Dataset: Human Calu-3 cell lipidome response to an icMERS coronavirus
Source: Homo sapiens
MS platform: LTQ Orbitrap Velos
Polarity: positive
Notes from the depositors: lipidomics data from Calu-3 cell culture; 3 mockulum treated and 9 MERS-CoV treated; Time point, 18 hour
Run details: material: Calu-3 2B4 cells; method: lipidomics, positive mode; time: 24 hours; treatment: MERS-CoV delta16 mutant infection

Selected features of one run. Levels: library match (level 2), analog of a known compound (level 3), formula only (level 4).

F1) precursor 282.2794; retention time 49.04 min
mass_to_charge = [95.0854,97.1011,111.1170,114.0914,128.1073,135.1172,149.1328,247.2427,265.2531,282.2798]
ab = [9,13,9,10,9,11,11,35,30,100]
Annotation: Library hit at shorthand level: FA 18:1 amide | C18H35NO | [M+H]+. The chain is known only by its carbons and double bonds.
Fragment ions: 95.0854 C7H11+ | 97.1011 C7H13+ | 111.1170 C8H15+ | 114.0914 C6H12NO+ | 128.1073 C7H14NO+ | 135.1172 C10H15+ | 149.1328 C11H17+ | 247.2427 C18H31+ loss of H2O + NH3 | 265.2531 C18H33O+ loss of NH3 | 282.2798 C18H36NO+ (precursor)

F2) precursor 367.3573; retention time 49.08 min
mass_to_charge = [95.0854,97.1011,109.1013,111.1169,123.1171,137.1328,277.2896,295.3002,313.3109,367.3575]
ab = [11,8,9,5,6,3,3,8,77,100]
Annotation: The ion is C24H47O2+.
Fragment ions: 95.0854 C7H11+ | 97.1011 C7H13+ | 109.1013 C8H13+ | 111.1169 C8H15+ | 123.1171 C9H15+ | 137.1328 C10H17+ | 295.3002 C20H39O+ loss of C4H8O | 313.3109 C20H41O2+ loss of C4H6 | 367.3575 C24H47O2+ (precursor)

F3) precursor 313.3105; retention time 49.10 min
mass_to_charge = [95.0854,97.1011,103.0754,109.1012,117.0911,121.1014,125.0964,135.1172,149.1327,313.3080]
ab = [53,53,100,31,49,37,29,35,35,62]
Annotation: The ion is C20H41O2+.
Fragment ions: 95.0854 C7H11+ | 97.1011 C7H13+ | 103.0754 C5H11O2+ | 109.1012 C8H13+ | 117.0911 C6H13O2+ | 121.1014 C9H13+ | 125.0964 C8H13O+ | 135.1172 C10H15+ | 149.1327 C11H17+ | 313.3080 C20H41O2+ (precursor)

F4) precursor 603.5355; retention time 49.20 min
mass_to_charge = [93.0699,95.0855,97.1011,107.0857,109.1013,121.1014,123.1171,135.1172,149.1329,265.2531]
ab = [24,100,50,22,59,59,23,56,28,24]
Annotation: Likely formula C39H72O5 ([M+H-H2O]+, ion C39H71O4+).
Fragment ions: 93.0699 C7H9+ | 95.0855 C7H11+ | 97.1011 C7H13+ | 107.0857 C8H11+ | 109.1013 C8H13+ | 121.1014 C9H13+ | 123.1171 C9H15+ | 135.1172 C10H15+ | 149.1329 C11H17+ | 265.2531 C18H33O+

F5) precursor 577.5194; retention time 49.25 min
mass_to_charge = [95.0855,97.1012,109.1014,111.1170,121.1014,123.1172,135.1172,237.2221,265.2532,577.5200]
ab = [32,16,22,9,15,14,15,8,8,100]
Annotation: The ion is C37H69O4+. Likely class: Glycerolipids.
Fragment ions: 95.0855 C7H11+ | 97.1012 C7H13+ | 109.1014 C8H13+ | 111.1170 C8H15+ | 121.1014 C9H13+ | 123.1172 C9H15+ | 135.1172 C10H15+ | 237.2221 C16H29O+ | 265.2532 C18H33O+ | 577.5200 C37H69O4+ (precursor)

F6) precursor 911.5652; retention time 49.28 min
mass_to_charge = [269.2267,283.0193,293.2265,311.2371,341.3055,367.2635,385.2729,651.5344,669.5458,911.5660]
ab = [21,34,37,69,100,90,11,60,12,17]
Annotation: Likely formula C49H83O13P ([M+H]+, ion C49H84O13P+). Likely class: Glycerophospholipids.
Fragment ions: 269.2267 C20H29+ | 293.2265 C22H29+ | 311.2371 C22H31O+ | 341.3055 C21H41O3+ | 367.2635 C25H35O2+ | 911.5660 C49H84O13P+ (precursor)

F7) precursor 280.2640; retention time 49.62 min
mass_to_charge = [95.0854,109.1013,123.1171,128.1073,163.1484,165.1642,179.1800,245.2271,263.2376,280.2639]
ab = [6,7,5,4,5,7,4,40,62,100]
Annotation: The ion is C18H34NO+.
Fragment ions: 95.0854 C7H11+ | 109.1013 C8H13+ | 123.1171 C9H15+ | 128.1073 C7H14NO+ | 163.1484 C12H19+ | 165.1642 C12H21+ | 179.1800 C13H23+ | 245.2271 C18H29+ loss of H2O + NH3 | 263.2376 C18H31O+ loss of NH3 | 280.2639 C18H34NO+ (precursor)

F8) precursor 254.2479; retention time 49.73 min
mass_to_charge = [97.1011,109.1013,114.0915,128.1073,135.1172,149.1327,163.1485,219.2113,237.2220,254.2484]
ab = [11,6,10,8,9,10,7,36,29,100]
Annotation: Likely formula C16H31NO ([M+H]+, ion C16H32NO+). Likely class: Fatty Acyls.
Fragment ions: 97.1011 C7H13+ | 109.1013 C8H13+ | 114.0915 C6H12NO+ | 128.1073 C7H14NO+ | 135.1172 C10H15+ | 219.2113 C16H27+ loss of H2O + NH3 | 237.2220 C16H29O+ loss of NH3 | 254.2484 C16H32NO+ (precursor)

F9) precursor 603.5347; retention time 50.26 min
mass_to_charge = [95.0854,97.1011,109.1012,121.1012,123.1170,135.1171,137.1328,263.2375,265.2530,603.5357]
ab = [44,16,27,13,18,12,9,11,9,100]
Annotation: Likely formula C39H72O5 ([M+H-H2O]+, ion C39H71O4+). Likely class: Glycerolipids.
Fragment ions: 95.0854 C7H11+ | 97.1011 C7H13+ | 109.1012 C8H13+ | 121.1012 C9H13+ | 123.1170 C9H15+ | 135.1171 C10H15+ | 137.1328 C10H17+ | 263.2375 C18H31O+ | 265.2530 C18H33O+ | 603.5357 C39H71O4+ (precursor)

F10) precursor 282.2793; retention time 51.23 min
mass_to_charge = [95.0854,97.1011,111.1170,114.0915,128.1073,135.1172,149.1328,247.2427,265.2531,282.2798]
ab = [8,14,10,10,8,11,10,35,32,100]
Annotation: FA 18:1 amide, C18H35NO, [M+H]+ (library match). Double-bond position and branching are not determined. Class: fatty acid amide.
Fragment ions: 95.0854 C7H11+ | 97.1011 C7H13+ | 111.1170 C8H15+ | 114.0915 C6H12NO+ | 128.1073 C7H14NO+ | 135.1172 C10H15+ | 149.1328 C11H17+ | 247.2427 C18H31+ loss of H2O + NH3 | 265.2531 C18H33O+ loss of NH3 | 282.2798 C18H36NO+ (precursor)

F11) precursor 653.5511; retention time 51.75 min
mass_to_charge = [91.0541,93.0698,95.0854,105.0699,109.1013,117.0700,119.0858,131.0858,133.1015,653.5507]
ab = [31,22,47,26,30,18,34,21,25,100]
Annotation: The ion is C43H73O4+. Likely class: Glycerolipids.
Fragment ions: 91.0541 C7H7+ | 93.0698 C7H9+ | 95.0854 C7H11+ | 105.0699 C8H9+ | 109.1013 C8H13+ | 117.0700 C9H9+ | 119.0858 C9H11+ | 131.0858 C10H11+ | 133.1015 C10H13+ | 653.5507 C43H73O4+ (precursor)

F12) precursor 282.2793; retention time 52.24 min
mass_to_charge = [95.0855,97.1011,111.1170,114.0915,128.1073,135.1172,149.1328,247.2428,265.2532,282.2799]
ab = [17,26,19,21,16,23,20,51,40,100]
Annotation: FA 18:1 amide, C18H35NO, [M+H]+ (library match). The chain is known only by its carbons and double bonds. Compound class: fatty acid amide.
Fragment ions: 95.0855 C7H11+ | 97.1011 C7H13+ | 111.1170 C8H15+ | 114.0915 C6H12NO+ | 128.1073 C7H14NO+ | 135.1172 C10H15+ | 149.1328 C11H17+ | 247.2428 C18H31+ loss of H2O + NH3 | 265.2532 C18H33O+ loss of NH3 | 282.2799 C18H36NO+ (precursor)

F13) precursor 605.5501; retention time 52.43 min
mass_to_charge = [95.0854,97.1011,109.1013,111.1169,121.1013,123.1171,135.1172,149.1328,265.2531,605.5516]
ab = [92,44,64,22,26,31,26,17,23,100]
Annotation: Likely formula C39H74O5 ([M+H-H2O]+, ion C39H73O4+). Likely class: Glycerolipids.
Fragment ions: 95.0854 C7H11+ | 97.1011 C7H13+ | 109.1013 C8H13+ | 111.1169 C8H15+ | 121.1013 C9H13+ | 123.1171 C9H15+ | 135.1172 C10H15+ | 149.1328 C11H17+ | 265.2531 C18H33O+ | 605.5516 C39H73O4+ (precursor)

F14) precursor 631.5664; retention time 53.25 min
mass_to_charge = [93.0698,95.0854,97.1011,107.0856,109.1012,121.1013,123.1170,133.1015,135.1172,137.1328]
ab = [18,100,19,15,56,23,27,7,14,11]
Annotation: Best ion formula, uncertain: C41H75O4+.
Fragment ions: 93.0698 C7H9+ | 95.0854 C7H11+ | 97.1011 C7H13+ | 107.0856 C8H11+ | 109.1012 C8H13+ | 121.1013 C9H13+ | 123.1170 C9H15+ | 133.1015 C10H13+ | 135.1172 C10H15+ | 137.1328 C10H17+

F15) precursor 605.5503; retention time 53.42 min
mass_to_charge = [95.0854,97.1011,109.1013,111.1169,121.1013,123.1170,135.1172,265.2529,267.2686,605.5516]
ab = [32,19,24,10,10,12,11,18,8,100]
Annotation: Likely formula C39H74O5 ([M+H-H2O]+, ion C39H73O4+). Likely class: Glycerolipids.
Fragment ions: 95.0854 C7H11+ | 97.1011 C7H13+ | 109.1013 C8H13+ | 111.1169 C8H15+ | 121.1013 C9H13+ | 123.1170 C9H15+ | 135.1172 C10H15+ | 265.2529 C18H33O+ | 267.2686 C18H35O+ | 605.5516 C39H73O4+ (precursor)

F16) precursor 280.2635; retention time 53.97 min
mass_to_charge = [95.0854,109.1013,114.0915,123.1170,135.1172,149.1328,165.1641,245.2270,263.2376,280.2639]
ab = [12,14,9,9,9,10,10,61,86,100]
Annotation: The ion is C18H34NO+.
Fragment ions: 95.0854 C7H11+ | 109.1013 C8H13+ | 114.0915 C6H12NO+ | 123.1170 C9H15+ | 135.1172 C10H15+ | 149.1328 C11H17+ | 165.1641 C12H21+ | 245.2270 C18H29+ loss of H2O + NH3 | 263.2376 C18H31O+ loss of NH3 | 280.2639 C18H34NO+ (precursor)

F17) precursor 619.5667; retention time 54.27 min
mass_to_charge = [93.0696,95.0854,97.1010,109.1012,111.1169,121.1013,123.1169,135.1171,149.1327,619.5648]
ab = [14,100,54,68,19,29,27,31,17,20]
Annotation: Likely formula C40H76O5 ([M+H-H2O]+, ion C40H75O4+). Likely class: Glycerolipids.
Fragment ions: 93.0696 C7H9+ | 95.0854 C7H11+ | 97.1010 C7H13+ | 109.1012 C8H13+ | 111.1169 C8H15+ | 121.1013 C9H13+ | 123.1169 C9H15+ | 135.1171 C10H15+ | 149.1327 C11H17+ | 619.5648 C40H75O4+ (precursor)

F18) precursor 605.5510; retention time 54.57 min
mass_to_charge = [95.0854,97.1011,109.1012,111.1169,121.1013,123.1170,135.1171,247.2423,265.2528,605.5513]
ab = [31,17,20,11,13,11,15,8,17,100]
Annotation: Likely formula C39H74O5 ([M+H-H2O]+, ion C39H73O4+). Likely class: Glycerolipids.
Fragment ions: 95.0854 C7H11+ | 97.1011 C7H13+ | 109.1012 C8H13+ | 111.1169 C8H15+ | 121.1013 C9H13+ | 123.1170 C9H15+ | 135.1171 C10H15+ | 247.2423 C18H31+ | 265.2528 C18H33O+ | 605.5513 C39H73O4+ (precursor)

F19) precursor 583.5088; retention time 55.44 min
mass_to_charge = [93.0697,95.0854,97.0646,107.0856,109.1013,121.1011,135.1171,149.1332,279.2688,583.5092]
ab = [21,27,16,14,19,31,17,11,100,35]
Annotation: Best ion formula, uncertain: C39H67O3+.
Fragment ions: 93.0697 C7H9+ | 95.0854 C7H11+ | 97.0646 C6H9O+ | 107.0856 C8H11+ | 109.1013 C8H13+ | 121.1011 C9H13+ | 135.1171 C10H15+ | 149.1332 C11H17+ | 279.2688 C19H35O+ | 583.5092 C39H67O3+ (precursor)

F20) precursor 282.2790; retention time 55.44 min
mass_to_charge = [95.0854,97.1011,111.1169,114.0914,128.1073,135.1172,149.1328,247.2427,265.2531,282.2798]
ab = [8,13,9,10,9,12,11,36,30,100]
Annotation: Lipid FA 18:1 amide (C18H35NO, [M+H]+), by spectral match.
Fragment ions: 95.0854 C7H11+ | 97.1011 C7H13+ | 111.1169 C8H15+ | 114.0914 C6H12NO+ | 128.1073 C7H14NO+ | 135.1172 C10H15+ | 149.1328 C11H17+ | 247.2427 C18H31+ loss of H2O + NH3 | 265.2531 C18H33O+ loss of NH3 | 282.2798 C18H36NO+ (precursor)

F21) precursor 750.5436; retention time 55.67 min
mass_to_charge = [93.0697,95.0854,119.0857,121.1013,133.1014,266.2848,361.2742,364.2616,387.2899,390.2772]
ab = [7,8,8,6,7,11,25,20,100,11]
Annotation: The ion is C43H77NO7P+. Likely class: Glycerophospholipids.
Fragment ions: 93.0697 C7H9+ | 95.0854 C7H11+ | 119.0857 C9H11+ | 121.1013 C9H13+ | 133.1014 C10H13+ | 266.2848 C18H36N+ | 361.2742 C23H37O3+ | 364.2616 C18H39NO4P+ | 387.2899 C25H39O3+ | 390.2772 C20H41NO4P+

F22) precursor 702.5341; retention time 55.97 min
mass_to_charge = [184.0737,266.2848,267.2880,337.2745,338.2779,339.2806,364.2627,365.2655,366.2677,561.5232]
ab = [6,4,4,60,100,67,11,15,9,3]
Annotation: Best formula C38H70F3N5OS as [M+H]+; not identified further.
Fragment ions: 337.2745 C19H39F2S+ | 338.2779 C17H35F3N3+

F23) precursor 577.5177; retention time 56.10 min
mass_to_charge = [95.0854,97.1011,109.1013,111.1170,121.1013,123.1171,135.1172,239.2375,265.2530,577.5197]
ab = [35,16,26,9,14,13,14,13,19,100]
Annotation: The ion is C37H69O4+. Likely class: Glycerolipids.
Fragment ions: 95.0854 C7H11+ | 97.1011 C7H13+ | 109.1013 C8H13+ | 111.1170 C8H15+ | 121.1013 C9H13+ | 123.1171 C9H15+ | 135.1172 C10H15+ | 239.2375 C16H31O+ | 265.2530 C18H33O+ | 577.5197 C37H69O4+ (precursor)

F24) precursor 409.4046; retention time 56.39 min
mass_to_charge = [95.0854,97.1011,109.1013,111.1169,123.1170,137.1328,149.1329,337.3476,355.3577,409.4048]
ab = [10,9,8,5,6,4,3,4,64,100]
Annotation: Ion C27H53O2+; neutral C27H52O2, RDBE 2; structure open.
Fragment ions: 95.0854 C7H11+ | 97.1011 C7H13+ | 109.1013 C8H13+ | 111.1169 C8H15+ | 123.1170 C9H15+ | 137.1328 C10H17+ | 149.1329 C11H17+ | 337.3476 C23H45O+ loss of C4H8O | 355.3577 C23H47O2+ loss of C4H6 | 409.4048 C27H53O2+ (precursor)

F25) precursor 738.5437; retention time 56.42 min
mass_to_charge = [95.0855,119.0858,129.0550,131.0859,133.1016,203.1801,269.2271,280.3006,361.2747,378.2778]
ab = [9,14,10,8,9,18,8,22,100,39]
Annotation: The ion is C42H77NO7P+.
Fragment ions: 95.0855 C7H11+ | 119.0858 C9H11+ | 129.0550 C6H9O3+ | 131.0859 C10H11+ | 133.1016 C10H13+ | 203.1801 C15H23+ | 269.2271 C20H29+ | 280.3006 C19H38N+ | 361.2747 C23H37O3+ | 378.2778 C19H41NO4P+

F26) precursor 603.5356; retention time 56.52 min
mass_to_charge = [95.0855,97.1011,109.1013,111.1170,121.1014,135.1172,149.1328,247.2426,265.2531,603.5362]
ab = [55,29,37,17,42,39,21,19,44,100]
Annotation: Likely formula C39H72O5 ([M+H-H2O]+, ion C39H71O4+). Likely class: Glycerolipids.
Fragment ions: 95.0855 C7H11+ | 97.1011 C7H13+ | 109.1013 C8H13+ | 111.1170 C8H15+ | 121.1014 C9H13+ | 135.1172 C10H15+ | 149.1328 C11H17+ | 247.2426 C18H31+ | 265.2531 C18H33O+ | 603.5362 C39H71O4+ (precursor)

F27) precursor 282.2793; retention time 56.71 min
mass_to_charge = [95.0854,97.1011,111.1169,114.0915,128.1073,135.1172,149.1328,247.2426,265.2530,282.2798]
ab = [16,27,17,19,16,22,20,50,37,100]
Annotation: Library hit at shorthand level: FA 18:1 amide | C18H35NO | [M+H]+. The chain is known only by its carbons and double bonds.
Fragment ions: 95.0854 C7H11+ | 97.1011 C7H13+ | 111.1169 C8H15+ | 114.0915 C6H12NO+ | 128.1073 C7H14NO+ | 135.1172 C10H15+ | 149.1328 C11H17+ | 247.2426 C18H31+ loss of H2O + NH3 | 265.2530 C18H33O+ loss of NH3 | 282.2798 C18H36NO+ (precursor)

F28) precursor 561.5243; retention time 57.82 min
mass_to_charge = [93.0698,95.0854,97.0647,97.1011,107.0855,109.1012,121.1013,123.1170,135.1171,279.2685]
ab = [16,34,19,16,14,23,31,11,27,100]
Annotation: Best ion formula, uncertain: C37H69O3+.
Fragment ions: 93.0698 C7H9+ | 95.0854 C7H11+ | 97.0647 C6H9O+ | 97.1011 C7H13+ | 107.0855 C8H11+ | 109.1012 C8H13+ | 121.1013 C9H13+ | 123.1170 C9H15+ | 135.1171 C10H15+ | 279.2685 C19H35O+

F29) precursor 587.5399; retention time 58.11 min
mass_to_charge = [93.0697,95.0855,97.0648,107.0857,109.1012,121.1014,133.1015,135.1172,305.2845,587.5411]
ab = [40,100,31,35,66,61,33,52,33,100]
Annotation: Best ion formula, uncertain: C39H71O3+.
Fragment ions: 93.0697 C7H9+ | 95.0855 C7H11+ | 97.0648 C6H9O+ | 107.0857 C8H11+ | 109.1012 C8H13+ | 121.1014 C9H13+ | 133.1015 C10H13+ | 135.1172 C10H15+ | 305.2845 C21H37O+ | 587.5411 C39H71O3+ (precursor)

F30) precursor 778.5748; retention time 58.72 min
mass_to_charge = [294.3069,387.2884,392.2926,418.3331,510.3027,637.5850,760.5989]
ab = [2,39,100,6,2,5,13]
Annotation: The ion is C45H81NO7P+. Likely class: Glycerophospholipids.
Fragment ions: 387.2884 C25H39O3+ | 392.2926 C20H43NO4P+ | 418.3331 C26H44NO3+

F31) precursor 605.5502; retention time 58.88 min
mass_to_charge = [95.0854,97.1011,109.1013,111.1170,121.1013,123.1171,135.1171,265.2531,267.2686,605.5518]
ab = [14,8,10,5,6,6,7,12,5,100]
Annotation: The ion is C39H73O4+.
Fragment ions: 95.0854 C7H11+ | 97.1011 C7H13+ | 109.1013 C8H13+ | 111.1170 C8H15+ | 121.1013 C9H13+ | 123.1171 C9H15+ | 135.1171 C10H15+ | 265.2531 C18H33O+ | 267.2686 C18H35O+ | 605.5518 C39H73O4+ (precursor)

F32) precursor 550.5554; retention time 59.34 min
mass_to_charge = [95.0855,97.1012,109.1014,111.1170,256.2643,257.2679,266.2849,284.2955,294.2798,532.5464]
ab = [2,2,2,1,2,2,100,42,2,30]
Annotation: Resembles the [M+H]+ spectrum of Cer 36:0;O2 (m/z 568.5663); the precursor differs by -H2O. Ion formula C36H72NO2+. Probably water lost: an anhydro form, or an in-source dehydration ion of the same compound; the site is not known. The scaffold is a hypothesis.
Fragment ions: 95.0855 C7H11+ | 97.1012 C7H13+ | 109.1014 C8H13+ | 111.1170 C8H15+ | 256.2643 C16H34NO+ | 266.2849 C18H36N+ | 284.2955 C18H38NO+ | 532.5464 C36H70NO+ loss of H2O

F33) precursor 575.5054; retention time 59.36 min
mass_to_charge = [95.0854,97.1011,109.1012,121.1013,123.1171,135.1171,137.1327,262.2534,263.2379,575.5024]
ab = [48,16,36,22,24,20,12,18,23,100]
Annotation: Likely formula C37H68O5 ([M+H-H2O]+, ion C37H67O4+).
Fragment ions: 95.0854 C7H11+ | 97.1011 C7H13+ | 109.1012 C8H13+ | 121.1013 C9H13+ | 123.1171 C9H15+ | 135.1171 C10H15+ | 137.1327 C10H17+ | 263.2379 C18H31O+ | 575.5024 C37H67O4+ (precursor)

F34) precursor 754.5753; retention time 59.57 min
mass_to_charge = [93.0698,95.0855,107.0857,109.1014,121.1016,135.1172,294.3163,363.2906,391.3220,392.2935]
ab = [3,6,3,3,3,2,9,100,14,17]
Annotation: The ion is C43H81NO7P+.
Fragment ions: 95.0855 C7H11+ | 294.3163 C20H40N+ | 363.2906 C23H39O3+ | 391.3220 C25H43O3+ | 392.2935 C20H43NO4P+

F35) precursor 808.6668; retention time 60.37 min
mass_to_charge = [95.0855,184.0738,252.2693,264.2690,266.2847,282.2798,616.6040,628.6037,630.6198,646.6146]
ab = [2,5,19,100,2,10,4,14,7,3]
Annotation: Head-group and chain ions give hexosylceramide: HexCer 18:1;O2/24:2, C48H89NO8, [M+H]+. Double-bond positions are not determined.
Fragment ions: 252.2693 C17H34N+ | 264.2690 C18H34N+ | 282.2798 C18H36NO+ | 616.6040 C41H78NO2+ | 628.6037 C42H78NO2+ | 630.6198 C42H80NO2+

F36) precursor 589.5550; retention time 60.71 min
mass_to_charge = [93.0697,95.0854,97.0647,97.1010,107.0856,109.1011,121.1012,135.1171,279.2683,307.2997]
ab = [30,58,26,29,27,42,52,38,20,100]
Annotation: The ion is C39H73O3+.
Fragment ions: 93.0697 C7H9+ | 95.0854 C7H11+ | 97.0647 C6H9O+ | 97.1010 C7H13+ | 107.0856 C8H11+ | 109.1011 C8H13+ | 121.1012 C9H13+ | 135.1171 C10H15+ | 279.2683 C19H35O+ | 307.2997 C21H39O+

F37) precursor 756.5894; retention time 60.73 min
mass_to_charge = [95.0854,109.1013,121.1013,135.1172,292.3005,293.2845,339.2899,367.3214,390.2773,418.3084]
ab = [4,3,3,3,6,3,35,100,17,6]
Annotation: The ion is C43H83NO7P+. Likely class: Glycerophospholipids.
Fragment ions: 292.3005 C20H38N+ | 339.2899 C21H39O3+ | 367.3214 C23H43O3+ | 390.2773 C20H41NO4P+ | 418.3084 C22H45NO4P+

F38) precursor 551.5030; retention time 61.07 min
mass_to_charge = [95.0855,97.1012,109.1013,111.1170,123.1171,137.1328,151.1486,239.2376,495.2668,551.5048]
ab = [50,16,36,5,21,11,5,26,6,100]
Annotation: The ion is C35H67O4+. Likely class: Glycerolipids.
Fragment ions: 95.0855 C7H11+ | 97.1012 C7H13+ | 109.1013 C8H13+ | 111.1170 C8H15+ | 123.1171 C9H15+ | 137.1328 C10H17+ | 151.1486 C11H19+ | 239.2376 C16H31O+ | 551.5048 C35H67O4+ (precursor)
